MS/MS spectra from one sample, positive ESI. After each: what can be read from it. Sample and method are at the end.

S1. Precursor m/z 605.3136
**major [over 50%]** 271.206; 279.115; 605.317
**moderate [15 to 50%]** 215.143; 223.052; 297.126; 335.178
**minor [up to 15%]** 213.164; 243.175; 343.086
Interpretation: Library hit: Bis (2,4-di-tert-butylphenyl) pentaerythritol diphosphite; C33H50O6P2; [M+H]+; CC(C)(C)c1cc(C(C)(C)C)ccc1OP1OCC2(COP(Oc3ccc(C(C)(C)C)cc3C(C)(C)C)OC2)CO1. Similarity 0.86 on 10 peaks. Retention 20.5 min.

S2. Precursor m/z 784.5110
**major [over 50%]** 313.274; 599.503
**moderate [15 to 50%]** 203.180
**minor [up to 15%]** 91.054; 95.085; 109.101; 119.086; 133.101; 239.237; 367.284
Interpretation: Level 3: PS 36:4 | C42H74NO10P | [M+H]+. Retention 15.4 min.

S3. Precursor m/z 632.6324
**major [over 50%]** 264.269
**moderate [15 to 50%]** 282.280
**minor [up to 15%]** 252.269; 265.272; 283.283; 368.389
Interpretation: Cer 18:1;O2/24:0, C42H83NO3, [M+H-H2O]+; ceramide by its class-specific fragments. Retention 25.4 min.

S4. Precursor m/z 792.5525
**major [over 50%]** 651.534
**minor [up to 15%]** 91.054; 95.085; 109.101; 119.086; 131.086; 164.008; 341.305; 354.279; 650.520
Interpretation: The ion is C45H79NO8P+. Estimated probability 0.99. Retention 21.0 min.

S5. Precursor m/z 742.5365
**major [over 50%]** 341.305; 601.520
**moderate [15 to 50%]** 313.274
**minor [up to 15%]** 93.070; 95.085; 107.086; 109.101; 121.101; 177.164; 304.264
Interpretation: PE 36:3, C41H76NO8P, [M+H]+; phosphatidylethanolamine by its class-specific fragments. Retention 20.9 min.

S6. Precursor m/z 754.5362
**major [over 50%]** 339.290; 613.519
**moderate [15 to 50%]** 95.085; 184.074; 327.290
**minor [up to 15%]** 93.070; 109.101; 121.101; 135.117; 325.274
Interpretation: The ion is C42H77NO8P+. Estimated probability 0.99. Retention 20.0 min.

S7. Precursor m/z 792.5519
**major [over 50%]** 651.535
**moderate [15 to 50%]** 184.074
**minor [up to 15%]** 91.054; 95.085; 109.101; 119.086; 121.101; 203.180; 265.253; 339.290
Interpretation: The ion is C45H79NO8P+. Estimated probability 1.00. Retention 20.3 min.

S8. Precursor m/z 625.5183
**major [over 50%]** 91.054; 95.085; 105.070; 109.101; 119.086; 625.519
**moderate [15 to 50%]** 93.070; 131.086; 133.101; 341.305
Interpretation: Likely formula C41H70O5 ([M+H-H2O]+, ion C41H69O4+). Estimated probability 0.97. Retention 20.2 min.

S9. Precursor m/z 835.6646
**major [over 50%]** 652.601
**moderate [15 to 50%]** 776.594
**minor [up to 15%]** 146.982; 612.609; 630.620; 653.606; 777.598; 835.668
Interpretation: [M+Na]+ of SM 42:2;O2, C47H93N2O6P. Estimated probability 0.94. Retention 23.3 min.

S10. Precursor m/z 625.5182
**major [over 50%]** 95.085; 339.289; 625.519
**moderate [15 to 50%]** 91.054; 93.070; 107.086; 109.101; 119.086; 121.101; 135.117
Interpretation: Likely formula C41H70O5 ([M+H-H2O]+, ion C41H69O4+). Estimated probability 0.98. Retention 15.9 min.

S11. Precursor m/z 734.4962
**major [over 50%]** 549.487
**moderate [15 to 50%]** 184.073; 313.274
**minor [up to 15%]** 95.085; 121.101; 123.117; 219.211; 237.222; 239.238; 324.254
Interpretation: Fragments are those of a phosphatidylserine. Mass fits PS 32:1, C38H72NO10P, as [M+H]+. Retention 15.6 min.

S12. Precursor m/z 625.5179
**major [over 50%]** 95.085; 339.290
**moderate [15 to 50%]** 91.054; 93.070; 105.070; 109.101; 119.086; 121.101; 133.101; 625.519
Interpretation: The ion is C41H69O4+. Estimated probability 0.98. Retention 19.5 min.

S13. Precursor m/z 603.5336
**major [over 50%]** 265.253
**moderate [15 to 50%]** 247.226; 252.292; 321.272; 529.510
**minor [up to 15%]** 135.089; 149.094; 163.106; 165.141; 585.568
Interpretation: The ion is C39H71O4+. Estimated probability 0.90. Retention 25.5 min.

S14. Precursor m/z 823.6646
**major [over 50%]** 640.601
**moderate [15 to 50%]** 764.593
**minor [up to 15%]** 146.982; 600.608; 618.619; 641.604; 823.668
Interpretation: Likely formula C46H93N2O6P ([M+Na]+, ion C46H93N2NaO6P+). Estimated probability 0.92. Retention 24.0 min.

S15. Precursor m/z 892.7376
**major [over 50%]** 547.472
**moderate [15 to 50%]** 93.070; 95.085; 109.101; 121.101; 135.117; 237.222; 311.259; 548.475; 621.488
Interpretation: Lipid: TG 54:8 (C57H94O6, [M+NH4]+). Sum composition; the individual chains are not resolved. Retention 26.4 min.

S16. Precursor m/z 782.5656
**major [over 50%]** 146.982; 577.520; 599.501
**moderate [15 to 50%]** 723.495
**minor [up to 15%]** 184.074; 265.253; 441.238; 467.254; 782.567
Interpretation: [M+Na]+ of PC 34:1, C42H82NO8P. Estimated probability 0.97. Retention 20.8 min.

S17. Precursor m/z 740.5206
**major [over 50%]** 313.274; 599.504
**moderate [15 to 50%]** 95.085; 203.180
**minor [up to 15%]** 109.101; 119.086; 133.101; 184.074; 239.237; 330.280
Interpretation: The ion is C41H75NO8P+. Estimated probability 1.00. Retention 19.4 min.

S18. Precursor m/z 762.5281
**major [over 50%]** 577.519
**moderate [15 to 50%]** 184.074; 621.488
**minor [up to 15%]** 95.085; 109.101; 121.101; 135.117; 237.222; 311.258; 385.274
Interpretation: [M+H]+ of PS 34:1, C40H76NO10P (rule-based lipid annotation). Retention 17.4 min.

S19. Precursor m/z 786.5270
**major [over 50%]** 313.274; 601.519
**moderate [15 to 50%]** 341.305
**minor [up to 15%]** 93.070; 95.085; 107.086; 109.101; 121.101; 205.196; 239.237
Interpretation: Lipid: PS 36:3 (C42H76NO10P, [M+H]+). Retention 16.9 min.

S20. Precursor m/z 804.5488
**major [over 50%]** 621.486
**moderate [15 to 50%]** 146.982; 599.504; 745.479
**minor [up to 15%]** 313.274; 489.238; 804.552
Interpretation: Likely formula C44H80NO8P ([M+Na]+, ion C44H80NNaO8P+). Likely class: Glycerophospholipids. Estimated probability 0.95. Retention 19.0 min.

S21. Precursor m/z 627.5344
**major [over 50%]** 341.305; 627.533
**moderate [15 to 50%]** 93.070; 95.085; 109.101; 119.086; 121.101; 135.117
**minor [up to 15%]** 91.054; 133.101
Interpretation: Likely formula C41H72O5 ([M+H-H2O]+, ion C41H71O4+). Estimated probability 0.93. Retention 23.0 min.

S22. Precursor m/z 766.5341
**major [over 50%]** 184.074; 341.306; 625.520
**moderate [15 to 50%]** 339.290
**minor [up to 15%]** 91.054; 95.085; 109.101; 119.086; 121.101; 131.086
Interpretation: The ion is C43H77NO8P+. Estimated probability 1.00. Retention 20.1 min.

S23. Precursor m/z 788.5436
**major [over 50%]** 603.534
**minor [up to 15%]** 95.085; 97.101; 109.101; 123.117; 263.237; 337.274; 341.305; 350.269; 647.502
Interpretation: Fragments are those of a phosphatidylserine. Mass fits PS 36:2, C42H78NO10P, as [M+H]+. Retention 18.1 min.

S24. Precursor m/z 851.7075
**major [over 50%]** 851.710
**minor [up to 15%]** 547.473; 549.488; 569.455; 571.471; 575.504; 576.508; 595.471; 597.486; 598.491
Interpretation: Likely formula C53H96O6 ([M+Na]+, ion C53H96NaO6+). Estimated probability 0.96. Retention 27.3 min.

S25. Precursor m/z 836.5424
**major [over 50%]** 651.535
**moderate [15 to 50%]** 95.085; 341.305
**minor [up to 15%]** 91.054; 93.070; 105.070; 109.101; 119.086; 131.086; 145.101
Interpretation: Fragments are those of a phosphatidylserine. Mass fits PS 40:6, C46H78NO10P, as [M+H]+. Retention 17.2 min.

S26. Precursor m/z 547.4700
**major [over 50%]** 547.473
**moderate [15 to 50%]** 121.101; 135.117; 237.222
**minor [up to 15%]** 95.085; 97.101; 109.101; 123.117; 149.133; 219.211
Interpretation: The ion is C35H63O4+. Estimated probability 0.97. Retention 27.3 min.

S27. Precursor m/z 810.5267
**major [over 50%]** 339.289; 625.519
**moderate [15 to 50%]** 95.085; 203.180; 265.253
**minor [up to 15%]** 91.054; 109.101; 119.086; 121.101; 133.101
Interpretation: Lipid: PS 38:5 (C44H76NO10P, [M+H]+). Retention 15.6 min.

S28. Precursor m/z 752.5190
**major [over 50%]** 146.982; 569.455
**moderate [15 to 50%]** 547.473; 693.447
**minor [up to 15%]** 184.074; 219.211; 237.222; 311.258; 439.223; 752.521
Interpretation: Likely formula C40H76NO8P ([M+Na]+, ion C40H76NNaO8P+). Likely class: Glycerophospholipids. Estimated probability 0.98. Retention 17.2 min.

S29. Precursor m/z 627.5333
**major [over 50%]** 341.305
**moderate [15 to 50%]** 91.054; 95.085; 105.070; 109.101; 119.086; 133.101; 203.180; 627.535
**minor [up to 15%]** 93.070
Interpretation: Likely formula C41H72O5 ([M+H-H2O]+, ion C41H71O4+). Estimated probability 0.95. Retention 21.4 min.

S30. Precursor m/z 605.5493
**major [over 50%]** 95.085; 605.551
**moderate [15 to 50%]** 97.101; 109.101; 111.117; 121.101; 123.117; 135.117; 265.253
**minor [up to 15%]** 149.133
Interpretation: Likely formula C39H74O5 ([M+H-H2O]+, ion C39H73O4+). Estimated probability 0.95. Retention 24.4 min.

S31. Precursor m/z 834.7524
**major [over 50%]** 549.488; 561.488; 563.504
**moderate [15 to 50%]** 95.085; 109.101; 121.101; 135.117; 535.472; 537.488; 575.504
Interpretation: triacylglycerol; TG 49:2; C52H96O6; [M+NH4]+. Retention 27.6 min.

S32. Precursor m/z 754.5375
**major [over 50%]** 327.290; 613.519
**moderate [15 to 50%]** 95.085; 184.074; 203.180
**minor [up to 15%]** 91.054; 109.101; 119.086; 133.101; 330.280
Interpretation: The ion is C42H77NO8P+. Estimated probability 1.00. Retention 20.4 min.

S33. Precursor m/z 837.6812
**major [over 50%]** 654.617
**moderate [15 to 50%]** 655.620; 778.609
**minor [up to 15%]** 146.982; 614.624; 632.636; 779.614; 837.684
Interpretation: Likely formula C47H95N2O6P ([M+Na]+, ion C47H95N2NaO6P+). Likely class: Sphingolipids. Estimated probability 0.99. Retention 24.4 min.

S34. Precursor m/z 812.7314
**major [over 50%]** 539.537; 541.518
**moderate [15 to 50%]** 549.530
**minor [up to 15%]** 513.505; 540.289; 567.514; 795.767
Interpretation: No annotation. Retention 25.9 min.

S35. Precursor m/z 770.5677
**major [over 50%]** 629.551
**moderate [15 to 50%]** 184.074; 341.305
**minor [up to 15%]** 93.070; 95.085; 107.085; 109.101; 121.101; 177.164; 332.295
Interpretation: The ion is C43H81NO8P+. Estimated probability 1.00. Retention 22.1 min.

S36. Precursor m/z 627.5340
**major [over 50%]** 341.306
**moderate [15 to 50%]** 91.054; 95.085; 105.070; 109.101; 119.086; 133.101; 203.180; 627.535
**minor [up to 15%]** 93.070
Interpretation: The ion is C41H71O4+. Likely class: Glycerolipids. Estimated probability 0.96. Retention 17.2 min.

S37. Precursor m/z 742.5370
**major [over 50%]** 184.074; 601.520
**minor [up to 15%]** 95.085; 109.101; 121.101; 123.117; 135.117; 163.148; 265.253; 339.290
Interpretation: The ion is C41H77NO8P+. Estimated probability 1.00. Retention 20.2 min.

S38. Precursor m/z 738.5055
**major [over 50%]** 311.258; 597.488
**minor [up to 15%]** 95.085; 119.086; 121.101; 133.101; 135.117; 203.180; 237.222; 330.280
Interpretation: Fragments are those of a phosphatidylethanolamine. Mass fits PE 36:5, C41H72NO8P, as [M+H]+. Retention 17.5 min.

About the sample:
Sample origin: Homo sapiens
Instrument: LTQ Orbitrap Velos
Treatment: Ebola virus infection
Extract: chloroform/methanol lipid phase (MPLEx)
Material: hepatocarcinoma cell line cells
Method: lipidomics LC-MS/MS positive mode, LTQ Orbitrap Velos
Time: 24 h
Data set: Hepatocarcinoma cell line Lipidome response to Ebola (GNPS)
Tags: omics, lipidomics, Ebola
